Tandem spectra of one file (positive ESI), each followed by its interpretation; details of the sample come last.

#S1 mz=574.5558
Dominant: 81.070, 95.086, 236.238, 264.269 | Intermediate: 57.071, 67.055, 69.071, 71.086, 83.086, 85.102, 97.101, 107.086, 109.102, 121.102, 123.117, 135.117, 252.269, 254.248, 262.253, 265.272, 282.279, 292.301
Level 3: Cer 38:2;O2 | C38H73NO3 | [M+H-H2O]+. Only the total of carbons and double bonds is known. RT 13.8 min.
Assigned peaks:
  292.301 C20H38N+
  264.269 C18H34N+
  254.248 C16H32NO+
  236.238 C16H30N+
  135.117 C10H15+
  123.117 C9H15+
  121.102 C9H13+
  109.102 C8H13+
  107.086 C8H11+
  97.101 C7H13+
  95.086 C7H11+
  85.102 C6H13+
  83.086 C6H11+
  81.070 C6H9+
  71.086 C5H11+
  69.071 C5H9+
  67.055 C5H7+
  57.071 C4H9+

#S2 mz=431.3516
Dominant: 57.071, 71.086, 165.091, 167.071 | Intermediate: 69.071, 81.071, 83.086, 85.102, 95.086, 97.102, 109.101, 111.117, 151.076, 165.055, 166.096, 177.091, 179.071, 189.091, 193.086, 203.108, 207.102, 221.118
Ion formula C28H47O3+; adduct and structure open. Class: Prenol lipids. (p = 0.99). RT 13.8 min.
Assigned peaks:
  221.118 C13H17O3+
  207.102 C12H15O3+
  203.108 C13H15O2+
  193.086 C11H13O3+
  189.091 C12H13O2+
  179.071 C10H11O3+
  177.091 C11H13O2+
  167.071 C9H11O3+
  165.091 C10H13O2+
  165.055 C9H9O3+
  151.076 C9H11O2+
  111.117 C8H15+
  109.101 C8H13+
  97.102 C7H13+
  95.086 C7H11+
  85.102 C6H13+
  83.086 C6H11+
  81.071 C6H9+
  71.086 C5H11+
  69.071 C5H9+
  57.071 C4H9+

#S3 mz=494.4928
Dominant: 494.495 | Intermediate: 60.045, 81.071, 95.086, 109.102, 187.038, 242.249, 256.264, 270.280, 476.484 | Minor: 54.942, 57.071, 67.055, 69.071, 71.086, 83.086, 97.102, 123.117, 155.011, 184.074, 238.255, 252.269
Ion formula C32H64NO2+; adduct and structure open. Class: Sphingolipids. (p = 1.00). RT 13.8 min.
Assigned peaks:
  494.495 precursor
  476.484 C32H62NO+
  270.280 C17H36NO+
  256.264 C16H34NO+
  252.269 C17H34N+
  242.249 C15H32NO+
  238.255 C16H32N+
  123.117 C9H15+
  109.102 C8H13+
  97.102 C7H13+
  95.086 C7H11+
  83.086 C6H11+
  81.071 C6H9+
  71.086 C5H11+
  69.071 C5H9+
  67.055 C5H7+
  60.045 C2H6NO+
  57.071 C4H9+

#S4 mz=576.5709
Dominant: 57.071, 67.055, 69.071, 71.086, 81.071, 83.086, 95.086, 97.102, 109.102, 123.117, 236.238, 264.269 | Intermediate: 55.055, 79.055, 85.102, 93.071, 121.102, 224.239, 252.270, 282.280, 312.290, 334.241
Level 3: Cer 38:1;O2 | C38H75NO3 | [M+H-H2O]+. RT 13.8 min.
Assigned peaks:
  312.290 C19H38NO2+
  282.280 C18H36NO+
  264.269 C18H34N+
  252.270 C17H34N+
  236.238 C16H30N+
  224.239 C15H30N+
  123.117 C9H15+
  121.102 C9H13+
  109.102 C8H13+
  97.102 C7H13+
  95.086 C7H11+
  93.071 C7H9+
  85.102 C6H13+
  83.086 C6H11+
  81.071 C6H9+
  79.055 C6H7+
  71.086 C5H11+
  69.071 C5H9+
  67.055 C5H7+
  57.071 C4H9+
  55.055 C4H7+

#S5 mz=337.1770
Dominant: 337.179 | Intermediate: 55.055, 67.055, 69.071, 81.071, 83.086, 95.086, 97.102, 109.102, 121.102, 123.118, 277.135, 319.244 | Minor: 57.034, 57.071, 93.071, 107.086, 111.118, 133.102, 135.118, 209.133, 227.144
C20H26NaO3+; most likely C20H26O3 as [M+Na]+. No structure assigned. (p = 0.92). RT 13.9 min.
Assigned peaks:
  337.179 precursor
  227.144 C16H19O+
  209.133 C16H17+
  135.118 C10H15+
  133.102 C10H13+
  123.118 C9H15+
  121.102 C9H13+
  111.118 C8H15+
  109.102 C8H13+
  107.086 C8H11+
  97.102 C7H13+
  95.086 C7H11+
  93.071 C7H9+
  83.086 C6H11+
  81.071 C6H9+
  69.071 C5H9+
  67.055 C5H7+
  57.071 C4H9+
  57.034 C3H5O+
  55.055 C4H7+

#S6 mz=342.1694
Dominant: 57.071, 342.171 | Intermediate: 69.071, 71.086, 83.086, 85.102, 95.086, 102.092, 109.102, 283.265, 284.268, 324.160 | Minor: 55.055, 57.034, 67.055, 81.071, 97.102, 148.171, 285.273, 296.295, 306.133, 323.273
Ion formula C20H24NO4+; adduct and structure open. (p = 0.95). RT 13.8 min.
Assigned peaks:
  342.171 precursor
  109.102 C8H13+
  102.092 C5H12NO+
  97.102 C7H13+
  95.086 C7H11+
  85.102 C6H13+
  83.086 C6H11+
  81.071 C6H9+
  71.086 C5H11+
  69.071 C5H9+
  67.055 C5H7+
  57.071 C4H9+
  57.034 C3H5O+
  55.055 C4H7+

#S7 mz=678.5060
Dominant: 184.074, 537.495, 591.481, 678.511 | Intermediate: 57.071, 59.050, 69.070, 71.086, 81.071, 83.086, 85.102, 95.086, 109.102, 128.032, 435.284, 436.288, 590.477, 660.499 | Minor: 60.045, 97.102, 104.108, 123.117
Precursor ion composition C36H73NO8P+; no structure assigned. RT 13.8 min.
Assigned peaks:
  678.511 precursor
  660.499 C36H71NO7P+
  184.074 C5H15NO4P+
  123.117 C9H15+
  109.102 C8H13+
  104.108 C5H14NO+
  97.102 C7H13+
  95.086 C7H11+
  85.102 C6H13+
  83.086 C6H11+
  81.071 C6H9+
  71.086 C5H11+
  69.070 C5H9+
  60.045 C2H6NO+
  59.050 C3H7O+
  57.071 C4H9+

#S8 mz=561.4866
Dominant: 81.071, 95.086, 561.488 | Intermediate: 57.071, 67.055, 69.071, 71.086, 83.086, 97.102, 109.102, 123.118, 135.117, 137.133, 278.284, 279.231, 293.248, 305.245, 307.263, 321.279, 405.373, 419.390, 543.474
Ion formula C36H65O4+; adduct and structure open. (p = 1.00). RT 13.8 min.
Assigned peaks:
  561.488 precursor
  419.390 C28H51O2+
  321.279 C21H37O2+
  293.248 C19H33O2+
  137.133 C10H17+
  135.117 C10H15+
  123.118 C9H15+
  109.102 C8H13+
  97.102 C7H13+
  95.086 C7H11+
  83.086 C6H11+
  81.071 C6H9+
  71.086 C5H11+
  69.071 C5H9+
  67.055 C5H7+
  57.071 C4H9+
Possible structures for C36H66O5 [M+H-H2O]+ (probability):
  CCCCCCC(O)CC=CCCCCCCCC(=O)OC(=O)CCCCCCCC=CCC(O)CCCCCC 4%
  CCCCCC=CCC(CCCCCCCCC(=O)O)OC(CC=CCCCCC)CCCCCCCCC(=O)O 4%
  CCCCCCC(CC=CCCCCCCCC(=O)O)OC(CC=CCCCCCCCC(=O)O)CCCCCC 4%
  CCCCCCC(O)CC=CCCCCCCCC(=O)OC(CC=CCCCCCCCC(=O)O)CCCCCC 3%
  other 85%

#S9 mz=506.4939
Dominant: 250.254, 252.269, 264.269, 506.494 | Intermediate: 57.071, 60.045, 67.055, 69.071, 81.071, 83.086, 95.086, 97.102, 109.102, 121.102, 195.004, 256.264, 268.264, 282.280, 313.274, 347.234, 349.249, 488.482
Cer 33:1;O2, C33H65NO3, [M+H-H2O]+; ceramide by its class-specific fragments. RT 13.7 min.
Assigned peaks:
  506.494 precursor
  282.280 C18H36NO+
  268.264 C17H34NO+
  264.269 C18H34N+
  256.264 C16H34NO+
  252.269 C17H34N+
  250.254 C17H32N+
  121.102 C9H13+
  109.102 C8H13+
  97.102 C7H13+
  95.086 C7H11+
  83.086 C6H11+
  81.071 C6H9+
  69.071 C5H9+
  67.055 C5H7+
  60.045 C2H6NO+
  57.071 C4H9+

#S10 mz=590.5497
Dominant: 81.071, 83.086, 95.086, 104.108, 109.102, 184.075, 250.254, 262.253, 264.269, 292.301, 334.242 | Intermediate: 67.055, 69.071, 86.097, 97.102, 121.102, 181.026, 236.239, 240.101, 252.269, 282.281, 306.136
Lipid: Cer 38:3;O2 (C38H71NO3, [M+H]+). RT 13.9 min.
Assigned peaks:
  292.301 C20H38N+
  282.281 C18H36NO+
  264.269 C18H34N+
  262.253 C18H32N+
  252.269 C17H34N+
  250.254 C17H32N+
  236.239 C16H30N+
  121.102 C9H13+
  109.102 C8H13+
  97.102 C7H13+
  95.086 C7H11+
  83.086 C6H11+
  81.071 C6H9+
  69.071 C5H9+
  67.055 C5H7+

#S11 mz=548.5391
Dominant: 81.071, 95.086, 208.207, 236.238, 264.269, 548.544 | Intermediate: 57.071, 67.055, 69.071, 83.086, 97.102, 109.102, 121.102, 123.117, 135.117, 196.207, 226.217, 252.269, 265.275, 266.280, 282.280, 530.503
Best ion formula, uncertain: C36H70NO2+. (p = 0.59). RT 13.7 min.
Assigned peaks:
  548.544 precursor
  282.280 C18H36NO+
  264.269 C18H34N+
  252.269 C17H34N+
  236.238 C16H30N+
  226.217 C14H28NO+
  208.207 C14H26N+
  196.207 C13H26N+
  135.117 C10H15+
  123.117 C9H15+
  121.102 C9H13+
  109.102 C8H13+
  97.102 C7H13+
  95.086 C7H11+
  83.086 C6H11+
  81.071 C6H9+
  69.071 C5H9+
  67.055 C5H7+
  57.071 C4H9+

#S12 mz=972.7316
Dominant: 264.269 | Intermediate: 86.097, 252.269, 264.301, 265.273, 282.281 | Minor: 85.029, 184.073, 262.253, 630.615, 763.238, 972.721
Lipid Hex2Cer 42:2;O2 (C54H101NO13, [M+H]+); chains and positions are not fixed. (p = 0.96). RT 13.8 min.
Assigned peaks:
  282.281 C18H36NO+
  264.269 C18H34N+
  252.269 C17H34N+
  86.097 C5H12N+

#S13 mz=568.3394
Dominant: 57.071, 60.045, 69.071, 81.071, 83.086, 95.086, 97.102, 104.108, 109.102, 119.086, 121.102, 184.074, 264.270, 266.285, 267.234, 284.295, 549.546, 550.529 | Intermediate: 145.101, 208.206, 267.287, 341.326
Lipid: LPC 22:6 (C30H50NO7P, [M+H]+). RT 13.8 min.
Assigned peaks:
  284.295 C18H38NO+
  267.234 C17H31O2+
  266.285 C18H36N+
  264.270 C18H34N+
  208.206 C14H26N+
  184.074 C5H15NO4P+
  145.101 C11H13+
  121.102 C9H13+
  119.086 C9H11+
  109.102 C8H13+
  104.108 C5H14NO+
  97.102 C7H13+
  95.086 C7H11+
  83.086 C6H11+
  81.071 C6H9+
  69.071 C5H9+
  60.045 C2H6NO+
  57.071 C4H9+

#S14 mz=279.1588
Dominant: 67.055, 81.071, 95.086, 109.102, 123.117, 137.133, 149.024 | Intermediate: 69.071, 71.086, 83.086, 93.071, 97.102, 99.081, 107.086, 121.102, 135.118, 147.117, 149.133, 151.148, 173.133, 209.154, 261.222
C16H23O4+; most likely C16H22O4 as [M+H]+. No structure assigned. (p = 0.99). RT 13.9 min.
Assigned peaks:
  209.154 C13H21O2+
  173.133 C13H17+
  151.148 C11H19+
  149.133 C11H17+
  149.024 C8H5O3+
  147.117 C11H15+
  137.133 C10H17+
  135.118 C10H15+
  123.117 C9H15+
  121.102 C9H13+
  109.102 C8H13+
  107.086 C8H11+
  99.081 C6H11O+
  97.102 C7H13+
  95.086 C7H11+
  93.071 C7H9+
  83.086 C6H11+
  81.071 C6H9+
  71.086 C5H11+
  69.071 C5H9+
  67.055 C5H7+

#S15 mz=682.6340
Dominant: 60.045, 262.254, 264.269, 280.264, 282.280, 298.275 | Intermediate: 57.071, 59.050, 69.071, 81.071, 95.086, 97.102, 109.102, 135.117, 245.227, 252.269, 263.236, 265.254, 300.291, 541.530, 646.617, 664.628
C42H84NO5+; most likely C42H83NO5 as [M+H]+. No structure assigned. Class: Sphingolipids. (p = 0.96). RT 13.8 min.
Assigned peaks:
  664.628 C42H82NO4+
  646.617 C42H80NO3+
  300.291 C18H38NO2+
  298.275 C18H36NO2+
  282.280 C18H36NO+
  280.264 C18H34NO+
  265.254 C18H33O+
  264.269 C18H34N+
  262.254 C18H32N+
  252.269 C17H34N+
  245.227 C18H29+
  135.117 C10H15+
  109.102 C8H13+
  97.102 C7H13+
  95.086 C7H11+
  81.071 C6H9+
  69.071 C5H9+
  60.045 C2H6NO+
  59.050 C3H7O+
  57.071 C4H9+

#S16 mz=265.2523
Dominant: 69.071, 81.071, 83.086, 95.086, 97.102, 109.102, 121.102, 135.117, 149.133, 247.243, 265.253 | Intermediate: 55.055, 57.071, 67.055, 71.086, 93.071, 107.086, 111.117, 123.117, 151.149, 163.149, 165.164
Ion formula C18H33O+; adduct and structure open. Class: Fatty Acyls. (p = 1.00). RT 13.7 min.
Assigned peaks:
  265.253 precursor
  247.243 C18H31+
  165.164 C12H21+
  163.149 C12H19+
  151.149 C11H19+
  149.133 C11H17+
  135.117 C10H15+
  123.117 C9H15+
  121.102 C9H13+
  111.117 C8H15+
  109.102 C8H13+
  107.086 C8H11+
  97.102 C7H13+
  95.086 C7H11+
  93.071 C7H9+
  83.086 C6H11+
  81.071 C6H9+
  71.086 C5H11+
  69.071 C5H9+
  67.055 C5H7+
  57.071 C4H9+
  55.055 C4H7+

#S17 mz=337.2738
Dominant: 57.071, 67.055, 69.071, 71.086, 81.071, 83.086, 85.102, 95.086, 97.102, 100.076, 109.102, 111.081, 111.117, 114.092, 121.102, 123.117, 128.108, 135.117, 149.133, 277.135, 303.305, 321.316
Ion formula C21H37O3+; adduct and structure open. (p = 0.95). RT 13.8 min.
Assigned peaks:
  149.133 C11H17+
  135.117 C10H15+
  123.117 C9H15+
  121.102 C9H13+
  111.117 C8H15+
  111.081 C7H11O+
  109.102 C8H13+
  97.102 C7H13+
  95.086 C7H11+
  85.102 C6H13+
  83.086 C6H11+
  81.071 C6H9+
  71.086 C5H11+
  69.071 C5H9+
  67.055 C5H7+
  57.071 C4H9+

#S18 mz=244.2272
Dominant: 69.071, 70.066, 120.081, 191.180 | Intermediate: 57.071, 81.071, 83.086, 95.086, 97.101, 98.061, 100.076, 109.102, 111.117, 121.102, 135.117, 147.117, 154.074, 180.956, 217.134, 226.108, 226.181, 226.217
Ion formula C14H30NO2+; adduct and structure open. (p = 1.00). RT 13.8 min.
Assigned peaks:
  226.217 C14H28NO+
  191.180 C14H23+
  121.102 C9H13+
  111.117 C8H15+
  109.102 C8H13+
  97.101 C7H13+
  95.086 C7H11+
  83.086 C6H11+
  81.071 C6H9+
  69.071 C5H9+
  57.071 C4H9+

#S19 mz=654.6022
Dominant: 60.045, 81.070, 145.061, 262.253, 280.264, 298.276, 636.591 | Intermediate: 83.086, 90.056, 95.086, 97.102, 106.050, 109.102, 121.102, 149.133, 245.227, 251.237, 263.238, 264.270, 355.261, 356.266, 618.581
C40H80NO5+; most likely C40H79NO5 as [M+H]+. No structure assigned. Class: Sphingolipids. (p = 0.95). RT 13.9 min.
Assigned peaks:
  298.276 C18H36NO2+
  280.264 C18H34NO+
  264.270 C18H34N+
  263.238 C18H31O+
  262.253 C18H32N+
  245.227 C18H29+
  149.133 C11H17+
  121.102 C9H13+
  109.102 C8H13+
  106.050 C3H8NO3+
  97.102 C7H13+
  95.086 C7H11+
  90.056 C3H8NO2+
  83.086 C6H11+
  81.070 C6H9+
  60.045 C2H6NO+

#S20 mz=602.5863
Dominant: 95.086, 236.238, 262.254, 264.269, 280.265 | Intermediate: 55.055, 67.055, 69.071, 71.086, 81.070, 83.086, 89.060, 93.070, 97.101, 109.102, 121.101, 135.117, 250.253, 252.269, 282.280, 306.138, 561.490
Level 3: Cer 40:2;O2 | C40H77NO3 | [M+H-H2O]+. RT 13.8 min.
Assigned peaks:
  282.280 C18H36NO+
  280.265 C18H34NO+
  264.269 C18H34N+
  262.254 C18H32N+
  252.269 C17H34N+
  250.253 C17H32N+
  236.238 C16H30N+
  135.117 C10H15+
  121.101 C9H13+
  109.102 C8H13+
  97.101 C7H13+
  95.086 C7H11+
  93.070 C7H9+
  83.086 C6H11+
  81.070 C6H9+
  71.086 C5H11+
  69.071 C5H9+
  67.055 C5H7+
  55.055 C4H7+

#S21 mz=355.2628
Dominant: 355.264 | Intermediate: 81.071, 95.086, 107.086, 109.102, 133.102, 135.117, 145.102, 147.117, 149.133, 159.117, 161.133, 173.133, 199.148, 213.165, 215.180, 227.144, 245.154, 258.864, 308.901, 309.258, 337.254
Ion formula C24H35O2+; adduct and structure open. Class: Steroids and steroid derivatives. (p = 1.00). RT 13.8 min.
Assigned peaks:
  355.264 precursor
  337.254 C24H33O+
  309.258 C23H33+
  245.154 C16H21O2+
  227.144 C16H19O+
  215.180 C16H23+
  213.165 C16H21+
  199.148 C15H19+
  173.133 C13H17+
  161.133 C12H17+
  159.117 C12H15+
  149.133 C11H17+
  147.117 C11H15+
  145.102 C11H13+
  135.117 C10H15+
  133.102 C10H13+
  109.102 C8H13+
  107.086 C8H11+
  95.086 C7H11+
  81.071 C6H9+

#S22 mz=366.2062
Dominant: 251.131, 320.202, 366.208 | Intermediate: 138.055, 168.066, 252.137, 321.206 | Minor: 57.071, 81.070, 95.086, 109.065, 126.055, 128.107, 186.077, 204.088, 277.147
C23H28NO3+; most likely C23H27NO3 as [M+H]+. No structure assigned. (p = 0.85). RT 13.8 min.
Assigned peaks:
  366.208 precursor
  320.202 C22H26NO+
  251.131 C17H17NO+•
  168.066 C8H10NO3+
  138.055 C7H8NO2+

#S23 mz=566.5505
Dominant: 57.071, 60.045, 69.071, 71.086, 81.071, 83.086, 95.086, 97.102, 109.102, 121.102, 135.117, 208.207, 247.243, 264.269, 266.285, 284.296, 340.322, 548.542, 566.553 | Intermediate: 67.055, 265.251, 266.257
[M+H]+ of Cer 36:1;O2, C36H71NO3 (rule-based lipid annotation). RT 13.8 min.
Assigned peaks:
  566.553 precursor
  548.542 C36H70NO2+
  340.322 C21H42NO2+
  284.296 C18H38NO+
  266.285 C18H36N+
  264.269 C18H34N+
  247.243 C18H31+
  208.207 C14H26N+
  135.117 C10H15+
  121.102 C9H13+
  109.102 C8H13+
  97.102 C7H13+
  95.086 C7H11+
  83.086 C6H11+
  81.071 C6H9+
  71.086 C5H11+
  69.071 C5H9+
  67.055 C5H7+
  60.045 C2H6NO+
  57.071 C4H9+

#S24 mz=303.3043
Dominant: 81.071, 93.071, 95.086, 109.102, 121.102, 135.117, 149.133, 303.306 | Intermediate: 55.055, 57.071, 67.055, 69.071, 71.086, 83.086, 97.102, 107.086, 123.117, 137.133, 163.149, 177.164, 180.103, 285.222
Ion formula C22H39+; adduct and structure open. (p = 1.00). RT 13.9 min.
Assigned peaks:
  303.306 precursor
  177.164 C13H21+
  163.149 C12H19+
  149.133 C11H17+
  137.133 C10H17+
  135.117 C10H15+
  123.117 C9H15+
  121.102 C9H13+
  109.102 C8H13+
  107.086 C8H11+
  97.102 C7H13+
  95.086 C7H11+
  93.071 C7H9+
  83.086 C6H11+
  81.071 C6H9+
  71.086 C5H11+
  69.071 C5H9+
  67.055 C5H7+
  57.071 C4H9+
  55.055 C4H7+
Possible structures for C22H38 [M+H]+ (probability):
  CCC=CCC=CCC=CCC=CCCCCCCCCC (in silico) 11%
  other 89%

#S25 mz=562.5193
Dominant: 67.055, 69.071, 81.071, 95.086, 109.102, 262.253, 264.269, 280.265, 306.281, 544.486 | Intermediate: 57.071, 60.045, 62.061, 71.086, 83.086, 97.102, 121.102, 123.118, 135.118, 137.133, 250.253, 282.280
Level 3: Cer 36:3;O2 | C36H67NO3 | [M+H]+. RT 13.8 min.
Assigned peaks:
  544.486 C36H64O3+•
  306.281 C20H36NO+
  282.280 C18H36NO+
  280.265 C18H34NO+
  264.269 C18H34N+
  262.253 C18H32N+
  250.253 C17H32N+
  137.133 C10H17+
  135.118 C10H15+
  123.118 C9H15+
  121.102 C9H13+
  109.102 C8H13+
  97.102 C7H13+
  95.086 C7H11+
  83.086 C6H11+
  81.071 C6H9+
  71.086 C5H11+
  69.071 C5H9+
  67.055 C5H7+
  62.061 C2H8NO+
  60.045 C2H6NO+
  57.071 C4H9+

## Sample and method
Source given for the study: cereal vinegar sediment (food)
Mass spectrometer: Q Exactive HF-X
Method: positive mode, HSS T3, Q Exactive HF-X
Extract: 80% methanol
Material: cereal vinegar sediment
Data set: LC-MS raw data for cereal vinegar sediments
